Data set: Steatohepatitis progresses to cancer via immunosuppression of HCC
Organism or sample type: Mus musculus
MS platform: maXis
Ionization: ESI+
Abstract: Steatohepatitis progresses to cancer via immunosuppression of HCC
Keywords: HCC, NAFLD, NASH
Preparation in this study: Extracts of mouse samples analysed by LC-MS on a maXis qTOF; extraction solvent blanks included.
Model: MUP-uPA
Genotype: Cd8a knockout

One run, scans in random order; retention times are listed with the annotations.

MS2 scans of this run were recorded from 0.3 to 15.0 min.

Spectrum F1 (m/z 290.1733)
strong (>30%): 86.097 [C5H12N+] 120.066 [C4H10NO3+ loss of C8H14N2O2] 131.083 [C5H11N2O2+ loss of C7H13NO3] 132.103 [C6H14NO2+ loss of C6H10N2O3] 143.119 [C7H15N2O+ loss of C5H9NO4] 159.080 [C11H11O+ loss of CH13N3O4] 171.114 [C8H15N2O2+ loss of C4H9NO3] 173.130 [C8H17N2O2+ loss of C4H7NO3] 201.125 [C9H17N2O3+ loss of C3H7NO2] 272.164 [C12H22N3O4+ loss of H2O] 290.171 [precursor]
medium (5-30%): 84.081 [C5H10N+] 113.074 129.104 [C6H13N2O+ loss of C6H11NO4] 130.090 136.076 [C8H10NO+ loss of C4H14N2O4] 175.115 203.132 271.113 273.166 275.102 288.199
Spectrum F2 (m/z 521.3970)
strong (>30%): 521.398 [precursor]
medium (5-30%): 130.087 [C6H12NO2+] 147.118 [C11H15+] 485.378 [C30H49N2O3+ loss of 2 H2O] 486.380 503.386 [C30H51N2O4+ loss of H2O] 504.392
weak (<5%): 114.059 162.116 211.144 [C11H19N2O2+] 227.173 301.154 321.259 [C19H33N2O2+] 329.172 340.277 374.167 431.277 474.285 501.253 503.341 519.250 519.310
Spectrum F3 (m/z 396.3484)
strong (>30%): 86.096 [C5H12N+] 132.103 [C6H14NO2+] 396.348 [precursor]
medium (5-30%): 265.247 350.347 [C23H44NO+ loss of CH2O2] 394.290
weak (<5%): 96.091 97.063 112.076 135.120 149.011 246.165 272.139 305.287 376.279 378.337 379.316 394.228
Spectrum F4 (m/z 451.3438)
strong (>30%): 415.324 [C27H43O3+ loss of 2 H2O]
medium (5-30%): 95.086 [C7H11+] 109.104 121.103 [C9H13+] 147.120 189.165 [C14H21+] 201.164 [C15H21+] 243.214 [C18H27+] 251.162 397.307 [C27H41O2+ loss of 3 H2O] 416.326 417.322 449.256
weak (<5%): 131.082 145.101 [C11H13+] 159.119 [C12H15+] 163.145 175.147 215.183 [C16H23+] 257.227 [C19H29+ loss of C8H18O5] 338.924 433.339 [C27H45O4+ loss of H2O]
Spectrum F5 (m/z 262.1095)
strong (>30%): 216.104 [C13H14NO2+ loss of CH2O2]
medium (5-30%): 217.108 262.109 [precursor]
weak (<5%): 91.056 156.081 173.081 174.095 198.093
Spectrum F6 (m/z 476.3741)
strong (>30%): 120.082 [C8H10N+] 166.089 [C9H12NO2+]
medium (5-30%): 121.086 167.090 168.096 272.115
weak (<5%): 91.096 116.047 137.128 167.065 173.099 195.084 216.021 216.103 244.028 255.148 301.151 310.087 312.122 319.115 356.153 361.195
Spectrum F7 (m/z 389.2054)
strong (>30%): 132.103 [C6H14NO2+] 230.142 [C11H20NO4+ loss of C5H9N3O3] 371.194 [C16H27N4O6+ loss of H2O] 389.206 [precursor]
medium (5-30%): 86.097 [C5H12N+] 187.073 [C7H11N2O4+] 197.130 [C10H17N2O2+ loss of C6H12N2O5] 212.106 215.141 [C10H19N2O3+ loss of C6H10N2O4] 241.086 243.135 [C11H19N2O4+ loss of C5H10N2O3] 258.113 [C15H16NO3+ loss of CH13N3O4] 300.160 307.169 309.184 355.186 372.183 [C16H26N3O7+ loss of NH3] 373.204 387.225 387.276 387.300 387.703
Spectrum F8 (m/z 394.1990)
strong (>30%): 120.082 [C8H10N+] 136.076 [C8H10NO+] 249.124 [C13H17N2O3+ loss of C6H11NO3] 277.120 [C14H17N2O4+ loss of C5H11NO2] 394.199 [precursor]
medium (5-30%): 86.097 [C5H12N+] 102.057 [C4H8NO2+] 121.085 159.096 166.089 [C9H12NO2+] 183.119 [C14H15+] 228.133 [C10H18N3O3+ loss of C9H10O3] 229.117 247.131 249.160 [C14H21N2O2+ loss of C5H7NO4] 263.138 [C14H19N2O3+ loss of C5H9NO3] 295.170 328.167 [C18H22N3O3+ loss of CH6O3] 374.170 376.187 [C19H26N3O5+ loss of H2O] 392.186 392.229
Spectrum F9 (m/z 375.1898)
strong (>30%): 86.096 [C5H12N+] 215.141 [C10H19N2O3+ loss of C5H8N2O4] 216.100 [C8H14N3O4+ loss of C7H13NO3] 244.095 [C9H14N3O5+ loss of C6H13NO2] 357.178 [C15H25N4O6+ loss of H2O] 373.216 375.189 [precursor]
medium (5-30%): 84.046 [C4H6NO+] 87.056 [C3H7N2O+] 129.101 [C6H13N2O+] 132.103 [C6H14NO2+] 143.120 [C7H15N2O+] 157.065 [C11H9O+] 181.063 [C8H9N2O3+ loss of C7H18N2O4] 197.130 [C10H17N2O2+ loss of C5H10N2O5] 201.126 216.130 217.122 226.085 277.121 [C14H17N2O4+ loss of CH10N2O3] 356.195 358.163 [C15H24N3O7+ loss of NH3]
Spectrum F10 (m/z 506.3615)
strong (>30%): 506.361 [precursor]
medium (5-30%): 104.108 [C5H14NO+] 124.999 [C2H6O4P+] 184.075
weak (<5%): 81.072 86.096 [C5H12N+] 105.112 137.101 148.104 257.869 299.099 309.021 314.288 337.274 [C21H37O3+ loss of C5H16NO3P] 363.290 [C23H39O3+ loss of C3H14NO3P] 445.219 486.663 503.303 503.338 504.297 504.334 504.380
Spectrum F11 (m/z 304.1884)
strong (>30%): 86.097 [C5H12N+] 129.104 [C6H13N2O+ loss of C7H13NO4] 145.099 [C6H13N2O2+ loss of C7H13NO3] 159.114 [C7H15N2O2+ loss of C6H11NO3] 173.094 [C7H13N2O3+ loss of C6H13NO2] 185.167 [C10H21N2O+ loss of C3H5NO4] 187.110 [C8H15N2O3+ loss of C5H11NO2] 213.162 [C11H21N2O2+ loss of C2H5NO3] 233.151 [C10H21N2O4+ loss of C3H5NO] 302.206 304.185 [precursor]
medium (5-30%): 84.081 [C5H10N+] 100.075 [C5H10NO+] 101.072 [C4H9N2O+] 116.072 [C5H10NO2+ loss of C8H16N2O3] 120.080 [C8H10N+ loss of C5H16N2O5] 130.088 [C6H12NO2+ loss of C7H14N2O3] 147.113 [C6H15N2O2+ loss of C7H11NO3] 150.060 187.147 [C9H19N2O2+ loss of C4H7NO3] 203.143 286.178 [C13H24N3O4+ loss of H2O]
Spectrum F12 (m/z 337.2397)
strong (>30%): 265.219 [C17H29O2+ loss of C3H4O2] 275.203 [C18H27O2+ loss of C2H6O2] 301.221 [C20H29O2+ loss of 2 H2O] 302.227 319.225 [C20H31O3+ loss of H2O]
medium (5-30%): 81.070 [C6H9+] 111.102 119.085 [C9H11+] 123.118 [C9H15+] 145.098 147.082 [C10H11O+ loss of C10H22O3] 157.097 171.105 177.094 211.088 221.159 235.136 [C14H19O3+ loss of C6H14O] 263.200 [C17H27O2+ loss of C3H6O2] 320.242 322.128 322.164 335.281
Spectrum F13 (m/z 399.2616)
strong (>30%): 215.141 [C10H19N2O3+ loss of C9H16N2O2]
medium (5-30%): 84.080 [C5H10N+] 86.096 [C5H12N+] 116.069 120.080 [C8H10N+] 129.104 [C6H13N2O+] 130.067 [C9H8N+] 136.079 143.120 [C7H15N2O+] 157.136 [C8H17N2O+] 171.081 [C12H11O+] 171.117 [C13H15+] 185.132 [C14H17+] 212.129 [C11H18NO3+ loss of C8H17N3O2] 216.142 217.151 227.179 229.156 [C11H21N2O3+ loss of C8H14N2O2] 284.165 284.201 399.262 [precursor]
weak (<5%): 185.165 [C10H21N2O+]

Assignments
F1 (290.1733): C12H24N3O5+; most likely C12H23N3O5 as [M+H]+. No structure assigned. Eluted at 1.7 min.
F2 (521.3970): The ion is C30H53N2O5+. Class: Steroids and steroid derivatives. (p = 0.92). Eluted at 5.0 min.
Ranked candidates for C30H52N2O5 [M+H]+: Lys-CDCA, CC(CCC(=O)NC(CCCCN)C(=O)O)C1CCC2C3C(O)CC4CC(O)CCC4(C)C3CCC12C, p=7% | CC(CCC(=O)NCCCCC(N)C(=O)O)C1CCC2C3C(O)CC4CC(O)CCC4(C)C3CCC12C (in silico), p=4% | not listed, p=89%
F3 (396.3484): Tentative: FA 18:1 amide of leucine (C24H45NO3, [M+H]+). Eluted at 10.6 min.
F4 (451.3438): C27H47O5+; most likely C27H46O5 as [M+H]+. No structure assigned. Eluted at 6.7 min.
F5 (262.1095): C14H16NO4+; most likely C14H15NO4 as [M+H]+. No structure assigned. (p = 0.96). Eluted at 3.5 min.
F6 (476.3741): The ion is C29H50NO4+. Class: Carboxylic acids and derivatives. Eluted at 0.9 min.
F7 (389.2054): C16H29N4O7+; most likely C16H28N4O7 as [M+H]+. No structure assigned. Eluted at 1.8 min.
F8 (394.1990): C19H28N3O6+; most likely C19H27N3O6 as [M+H]+. No structure assigned. (p = 0.92). Eluted at 2.6 min.
F9 (375.1898): C15H27N4O7+; most likely C15H26N4O7 as [M+H]+. No structure assigned. Eluted at 1.8 min.
F10 (506.3615): The ion is C26H53NO6P+. Class: Glycerophospholipids. Eluted at 7.4 min.
F11 (304.1884): C13H26N3O5+; most likely C13H25N3O5 as [M+H]+. No structure assigned. Eluted at 1.9 min.
F12 (337.2397): The ion is C20H33O4+. Eluted at 4.9 min.
F13 (399.2616): C19H35N4O5+; most likely C19H34N4O5 as [M+H]+. No structure assigned. Class: Polypeptides. (p = 0.95). Eluted at 2.6 min.
Ranked candidates for C19H34N4O5 [M+H]+: CCC(C)C(N)C(=O)NC(C)C(=O)NC(C(=O)N1CCCC1C(=O)O)C(C)C, p=9% | CCC(C)C(NC(=O)C(C)N)C(=O)N1CCCC1C(=O)NC(C(=O)O)C(C)C (in silico), p=4% | not listed, p=87%
